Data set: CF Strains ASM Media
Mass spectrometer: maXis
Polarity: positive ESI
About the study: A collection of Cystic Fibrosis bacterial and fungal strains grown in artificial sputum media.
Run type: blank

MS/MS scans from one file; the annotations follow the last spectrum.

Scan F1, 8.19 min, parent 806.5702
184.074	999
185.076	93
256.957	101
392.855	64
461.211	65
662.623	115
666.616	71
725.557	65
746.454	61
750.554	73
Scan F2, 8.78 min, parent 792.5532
184.073	999
185.079	168
352.286	103	C21H38NO3+
604.528	101	C38H70NO4+
605.553	218	C39H73O4+
606.578	108
651.538	410	C43H71O4+
652.549	134
653.536	103
790.529	117
Scan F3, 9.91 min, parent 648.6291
117.093	71
175.133	66	C9H19O3+
252.270	67	C17H34N+
264.267	999	C18H34N+
264.301	64
265.271	78
279.277	69
282.277	211	C18H36NO+
385.384	72
513.870	72
Scan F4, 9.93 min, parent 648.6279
208.893	111
247.255	117
262.256	150
264.268	999	C18H34N+
265.273	235
266.290	169
281.258	109
282.279	460	C18H36NO+
300.301	111
630.604	189
Scan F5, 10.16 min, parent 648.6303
85.105	98
250.258	87
252.269	121	C17H34N+
262.254	220	C18H32N+
263.258	88
264.269	999	C18H34N+
265.269	315
282.278	279	C18H36NO+
630.617	80	C42H80NO2+ loss of H2O
646.929	84

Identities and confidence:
F1 (806.5702): phosphatidylcholine; PC 38:6; C46H80NO8P; [M+H]+. Sum composition; the individual chains are not resolved.
F2 (792.5532): Ion formula C45H79NO8P+; adduct and structure open. Likely class: Glycerophospholipids. Confidence 0.95.
F3 (648.6291): Head-group and chain ions give ceramide: Cer 18:1;O2/24:1, C42H81NO3, [M+H]+.
F4 (648.6279): [M+H]+ of Cer 18:1;O2/24:1, C42H81NO3 (rule-based lipid annotation).
F5 (648.6303): Level 3: Cer 18:1;O2/24:1 | C42H81NO3 | [M+H]+. Double-bond positions are not determined.
